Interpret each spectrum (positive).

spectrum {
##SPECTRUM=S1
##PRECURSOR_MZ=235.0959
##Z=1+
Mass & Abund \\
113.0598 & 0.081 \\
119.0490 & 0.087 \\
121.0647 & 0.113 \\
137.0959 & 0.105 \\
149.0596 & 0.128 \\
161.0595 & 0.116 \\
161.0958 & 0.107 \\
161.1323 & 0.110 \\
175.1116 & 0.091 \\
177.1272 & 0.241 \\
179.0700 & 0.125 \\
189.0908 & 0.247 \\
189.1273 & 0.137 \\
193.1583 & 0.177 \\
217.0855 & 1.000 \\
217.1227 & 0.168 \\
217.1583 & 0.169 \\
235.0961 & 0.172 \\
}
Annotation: Peaks explained: 217.0855 C13H13O3+, 189.0908 C12H13O2+. Likely formula C13H14O4 ([M+H]+, ion C13H15O4+). RT = 5.9 min

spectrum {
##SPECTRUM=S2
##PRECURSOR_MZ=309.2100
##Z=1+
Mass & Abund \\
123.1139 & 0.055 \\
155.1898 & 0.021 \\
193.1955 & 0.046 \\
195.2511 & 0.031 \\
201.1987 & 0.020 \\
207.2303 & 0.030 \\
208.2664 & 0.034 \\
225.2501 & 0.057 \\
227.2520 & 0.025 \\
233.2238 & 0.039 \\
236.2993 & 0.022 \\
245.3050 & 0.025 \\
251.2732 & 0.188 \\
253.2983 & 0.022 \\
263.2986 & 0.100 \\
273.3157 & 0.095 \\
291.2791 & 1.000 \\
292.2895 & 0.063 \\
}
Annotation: No annotation. RT = 6.4 min

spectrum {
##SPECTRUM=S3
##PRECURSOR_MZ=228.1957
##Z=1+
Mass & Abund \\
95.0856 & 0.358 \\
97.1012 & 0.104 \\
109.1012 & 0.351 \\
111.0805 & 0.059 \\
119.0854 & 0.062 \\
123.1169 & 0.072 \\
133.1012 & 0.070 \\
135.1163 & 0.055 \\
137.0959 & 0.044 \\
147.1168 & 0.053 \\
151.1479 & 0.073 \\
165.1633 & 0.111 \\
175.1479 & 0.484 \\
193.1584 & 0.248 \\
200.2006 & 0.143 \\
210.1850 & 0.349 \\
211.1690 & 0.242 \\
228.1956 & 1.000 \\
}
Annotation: Fragments: 211.1690 C13H23O2+, 210.1850 C13H24NO+, 193.1584 C13H21O+, 175.1479 C13H19+, 109.1012 C8H13+, 95.0856 C7H11+. The ion is C13H26NO2+. RT = 6.4 min

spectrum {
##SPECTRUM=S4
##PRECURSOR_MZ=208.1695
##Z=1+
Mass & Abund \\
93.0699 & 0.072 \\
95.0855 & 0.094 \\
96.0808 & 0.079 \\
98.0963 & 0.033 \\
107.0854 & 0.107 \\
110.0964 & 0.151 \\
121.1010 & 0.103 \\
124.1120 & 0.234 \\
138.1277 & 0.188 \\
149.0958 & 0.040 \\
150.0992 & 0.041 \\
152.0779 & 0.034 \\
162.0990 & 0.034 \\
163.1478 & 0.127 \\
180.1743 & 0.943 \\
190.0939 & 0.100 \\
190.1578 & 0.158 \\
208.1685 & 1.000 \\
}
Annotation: Fragments: 180.1743 C12H22N+, 138.1277 C9H16N+, 124.1120 C8H14N+. The ion is C13H22NO+. RT = 6.5 min

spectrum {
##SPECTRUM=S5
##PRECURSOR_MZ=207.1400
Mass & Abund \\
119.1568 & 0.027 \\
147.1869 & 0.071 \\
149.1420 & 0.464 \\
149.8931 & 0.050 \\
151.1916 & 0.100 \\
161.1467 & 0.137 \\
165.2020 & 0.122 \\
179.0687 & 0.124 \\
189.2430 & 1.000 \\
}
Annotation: Not annotated. RT = 6.6 min

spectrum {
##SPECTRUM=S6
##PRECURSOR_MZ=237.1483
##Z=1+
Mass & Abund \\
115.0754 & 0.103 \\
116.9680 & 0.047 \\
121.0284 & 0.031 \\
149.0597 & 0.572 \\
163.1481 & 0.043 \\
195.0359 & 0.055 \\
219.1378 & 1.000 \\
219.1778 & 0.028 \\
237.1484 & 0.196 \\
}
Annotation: Assigned ions: 219.1378 C14H19O2+, 163.1481 C12H19+, 149.0597 C9H9O2+, 115.0754 C6H11O2+. The ion is C14H21O3+. Class: Organooxygen compounds. RT = 6.6 min

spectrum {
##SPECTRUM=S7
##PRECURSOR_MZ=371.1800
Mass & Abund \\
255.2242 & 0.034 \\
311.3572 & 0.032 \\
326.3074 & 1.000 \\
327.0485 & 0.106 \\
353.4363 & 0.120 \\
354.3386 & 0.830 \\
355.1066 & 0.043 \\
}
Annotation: Not annotated. RT = 6.6 min

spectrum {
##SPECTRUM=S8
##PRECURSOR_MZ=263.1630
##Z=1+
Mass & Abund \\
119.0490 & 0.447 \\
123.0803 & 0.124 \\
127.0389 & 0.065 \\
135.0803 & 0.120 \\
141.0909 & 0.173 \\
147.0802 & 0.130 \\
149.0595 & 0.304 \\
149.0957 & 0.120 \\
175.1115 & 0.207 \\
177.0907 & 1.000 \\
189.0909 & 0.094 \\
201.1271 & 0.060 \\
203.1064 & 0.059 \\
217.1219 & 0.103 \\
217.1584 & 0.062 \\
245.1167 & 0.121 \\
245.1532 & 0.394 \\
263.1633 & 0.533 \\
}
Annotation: Fragments: 177.0907 C11H13O2+, 119.0490 C8H7O+. Likely formula C16H22O3 ([M+H]+, ion C16H23O3+). RT = 7.7 min

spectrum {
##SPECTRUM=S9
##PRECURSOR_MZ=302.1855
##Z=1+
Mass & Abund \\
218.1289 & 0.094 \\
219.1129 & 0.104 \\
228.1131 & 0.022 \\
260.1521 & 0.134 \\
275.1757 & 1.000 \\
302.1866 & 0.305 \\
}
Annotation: Main product ions: 275.1757 C16H23N2O2+, 219.1129 C12H15N2O2+, 218.1289 C12H16N3O+. The ion is C17H24N3O2+. RT = 7.9 min

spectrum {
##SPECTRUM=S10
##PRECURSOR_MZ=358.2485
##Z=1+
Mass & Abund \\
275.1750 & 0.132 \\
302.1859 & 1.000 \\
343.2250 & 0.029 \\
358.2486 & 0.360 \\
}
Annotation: Fragment formulas: 302.1859 C17H24N3O2+, 275.1750 C16H23N2O2+. Likely formula C21H31N3O2 ([M+H]+, ion C21H32N3O2+). RT = 7.9 min

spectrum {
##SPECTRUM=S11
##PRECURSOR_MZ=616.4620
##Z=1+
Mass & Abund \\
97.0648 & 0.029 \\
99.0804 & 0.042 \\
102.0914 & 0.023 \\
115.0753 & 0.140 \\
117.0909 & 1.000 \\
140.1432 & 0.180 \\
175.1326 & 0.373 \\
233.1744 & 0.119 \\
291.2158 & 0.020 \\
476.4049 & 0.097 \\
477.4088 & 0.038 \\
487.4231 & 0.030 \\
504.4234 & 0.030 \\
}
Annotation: Peaks explained: 233.1744 C12H25O4+, 175.1326 C9H19O3+, 117.0909 C6H13O2+, 115.0753 C6H11O2+, 99.0804 C6H11O+. PPG (10), CC(O)COC(C)COC(C)COC(C)COC(C)COC(C)COC(C)COC(C)COC(C)COC(C)CO or a close isomer (C30H62O11, [M+NH4]+). RT = 8.8 min.
Structure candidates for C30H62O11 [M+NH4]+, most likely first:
  PPG (10), CC(O)COC(C)COC(C)COC(C)COC(C)COC(C)COC(C)COC(C)COC(C)COC(C)CO, p=0.46
  CC(O)COC(C)COC(C)COC(C)COC(C)COCC(C)OCC(C)OCC(C)OCC(C)OCC(C)O, p=0.10
  not listed, p=0.44

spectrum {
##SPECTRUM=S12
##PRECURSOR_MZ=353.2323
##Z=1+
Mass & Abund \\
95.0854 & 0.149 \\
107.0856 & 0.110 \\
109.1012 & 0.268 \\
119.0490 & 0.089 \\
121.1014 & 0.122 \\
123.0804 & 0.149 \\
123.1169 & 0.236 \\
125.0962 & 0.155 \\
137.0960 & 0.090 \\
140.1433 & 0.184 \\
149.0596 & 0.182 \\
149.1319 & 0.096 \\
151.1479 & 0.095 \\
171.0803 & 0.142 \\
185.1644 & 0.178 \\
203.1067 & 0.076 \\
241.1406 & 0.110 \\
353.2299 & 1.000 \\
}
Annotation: Fragment formulas: 149.0596 C9H9O2+, 125.0962 C8H13O+, 123.1169 C9H15+, 123.0804 C8H11O+, 109.1012 C8H13+, 95.0854 C7H11+. The ion is C20H33O5+. RT = 8.9 min

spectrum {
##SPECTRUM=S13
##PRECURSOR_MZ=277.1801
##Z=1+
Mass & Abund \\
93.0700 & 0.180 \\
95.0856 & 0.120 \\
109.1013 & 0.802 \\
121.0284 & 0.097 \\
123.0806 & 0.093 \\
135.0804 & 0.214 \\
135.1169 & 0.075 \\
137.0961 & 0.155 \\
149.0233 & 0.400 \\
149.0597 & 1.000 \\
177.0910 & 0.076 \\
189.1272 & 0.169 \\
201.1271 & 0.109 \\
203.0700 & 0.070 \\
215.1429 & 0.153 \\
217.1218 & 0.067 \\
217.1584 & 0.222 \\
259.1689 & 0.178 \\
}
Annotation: Peaks explained: 149.0597 C9H9O2+, 109.1013 C8H13+. Likely formula C17H24O3 ([M+H]+, ion C17H25O3+). RT = 9.0 min

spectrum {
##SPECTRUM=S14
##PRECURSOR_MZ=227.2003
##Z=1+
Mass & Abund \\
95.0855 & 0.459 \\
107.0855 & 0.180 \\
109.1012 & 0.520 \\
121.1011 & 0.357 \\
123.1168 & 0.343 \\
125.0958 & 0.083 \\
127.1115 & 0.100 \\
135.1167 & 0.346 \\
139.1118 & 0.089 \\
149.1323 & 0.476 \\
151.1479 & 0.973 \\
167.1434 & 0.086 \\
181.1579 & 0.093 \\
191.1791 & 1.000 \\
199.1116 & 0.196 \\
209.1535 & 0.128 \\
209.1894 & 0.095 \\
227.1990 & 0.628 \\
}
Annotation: Peaks explained: 191.1791 C14H23+, 151.1479 C11H19+. The ion is C14H27O2+. RT = 9.0 min

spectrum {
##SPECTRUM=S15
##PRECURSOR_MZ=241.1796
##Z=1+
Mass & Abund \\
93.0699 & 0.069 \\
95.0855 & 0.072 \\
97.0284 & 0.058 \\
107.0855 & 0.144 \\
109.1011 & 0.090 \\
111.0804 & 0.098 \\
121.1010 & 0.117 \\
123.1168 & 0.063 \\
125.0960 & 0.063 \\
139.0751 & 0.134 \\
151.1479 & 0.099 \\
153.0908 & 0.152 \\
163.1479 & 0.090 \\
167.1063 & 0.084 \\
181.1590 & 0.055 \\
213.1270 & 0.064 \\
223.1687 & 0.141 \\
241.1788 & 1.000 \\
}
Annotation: Fragments: 223.1687 C14H23O2+, 153.0908 C9H13O2+, 151.1479 C11H19+, 139.0751 C8H11O2+, 121.1010 C9H13+, 107.0855 C8H11+. The ion is C14H25O3+. RT = 9.1 min

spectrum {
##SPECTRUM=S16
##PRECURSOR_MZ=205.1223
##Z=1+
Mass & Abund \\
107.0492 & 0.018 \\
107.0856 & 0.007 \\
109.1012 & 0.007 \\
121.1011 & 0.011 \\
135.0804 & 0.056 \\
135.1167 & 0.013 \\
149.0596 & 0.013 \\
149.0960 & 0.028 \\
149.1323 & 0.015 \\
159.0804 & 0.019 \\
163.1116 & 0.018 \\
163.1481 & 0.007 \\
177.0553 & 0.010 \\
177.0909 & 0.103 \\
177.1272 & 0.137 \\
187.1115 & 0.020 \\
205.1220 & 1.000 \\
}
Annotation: Assigned ions: 187.1115 C13H15O+, 177.1272 C12H17O+, 177.0909 C11H13O2+, 159.0804 C11H11O+, 149.0960 C10H13O+, 135.0804 C9H11O+. The ion is C13H17O2+. RT = 9.3 min

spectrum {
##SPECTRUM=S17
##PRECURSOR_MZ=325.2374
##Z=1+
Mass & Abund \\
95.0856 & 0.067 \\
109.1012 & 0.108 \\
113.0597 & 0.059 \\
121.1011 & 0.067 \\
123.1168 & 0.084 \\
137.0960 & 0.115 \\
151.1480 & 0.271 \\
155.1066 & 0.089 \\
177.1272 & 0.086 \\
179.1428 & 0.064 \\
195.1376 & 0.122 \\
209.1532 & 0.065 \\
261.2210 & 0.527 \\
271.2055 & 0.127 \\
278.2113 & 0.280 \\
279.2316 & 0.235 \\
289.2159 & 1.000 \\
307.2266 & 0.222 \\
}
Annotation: Likely formula C19H32O4 ([M+H]+, ion C19H33O4+). RT = 9.4 min

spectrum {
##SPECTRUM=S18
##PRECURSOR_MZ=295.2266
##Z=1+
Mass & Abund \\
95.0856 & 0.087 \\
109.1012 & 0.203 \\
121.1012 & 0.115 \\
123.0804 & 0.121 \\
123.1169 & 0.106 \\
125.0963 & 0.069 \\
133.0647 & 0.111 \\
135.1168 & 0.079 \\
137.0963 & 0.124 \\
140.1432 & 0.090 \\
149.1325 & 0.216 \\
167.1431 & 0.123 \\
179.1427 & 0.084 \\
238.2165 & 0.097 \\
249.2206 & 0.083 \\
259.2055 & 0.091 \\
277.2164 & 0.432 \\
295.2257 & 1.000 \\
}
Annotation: Peaks explained: 277.2164 C18H29O2+, 149.1325 C11H17+. The ion is C18H31O3+. RT = 9.4 min

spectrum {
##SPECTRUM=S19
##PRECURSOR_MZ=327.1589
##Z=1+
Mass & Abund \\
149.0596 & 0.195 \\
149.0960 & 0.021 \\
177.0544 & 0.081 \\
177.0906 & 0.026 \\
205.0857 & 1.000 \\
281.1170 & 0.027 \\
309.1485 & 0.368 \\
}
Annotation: The ion is C20H23O4+. Class: Organooxygen compounds. RT = 9.6 min

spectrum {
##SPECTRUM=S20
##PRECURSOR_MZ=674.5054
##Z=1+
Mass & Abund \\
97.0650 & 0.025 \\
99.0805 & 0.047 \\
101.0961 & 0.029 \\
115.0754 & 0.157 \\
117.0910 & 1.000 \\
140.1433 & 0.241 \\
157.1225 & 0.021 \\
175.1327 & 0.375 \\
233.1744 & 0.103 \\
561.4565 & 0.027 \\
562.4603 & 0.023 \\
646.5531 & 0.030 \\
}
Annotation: Main product ions: 233.1744 C12H25O4+, 175.1327 C9H19O3+, 117.0910 C6H13O2+, 115.0754 C6H11O2+. The ion is C33H72NO12+. RT = 9.8 min

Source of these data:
Organism or sample type: Homo sapiens
Instrument: LTQ Orbitrap Velos
Preparation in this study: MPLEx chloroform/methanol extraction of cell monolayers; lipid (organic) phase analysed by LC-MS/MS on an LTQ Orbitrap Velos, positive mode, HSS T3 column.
Study design: Lipidomics of primary human airway epithelial cells infected with icMERS-CoV or mock-infected, sampled over a 0-48 h time course. The study asks how the host lipid profile changes during coronavirus infection.
Sample: method: lipidomics LC-MS/MS positive mode, HSS T3 column, LTQ Orbitrap Velos; material: primary human airway epithelial cells; time: 36 h; treatment: icMERS-CoV infection
Title: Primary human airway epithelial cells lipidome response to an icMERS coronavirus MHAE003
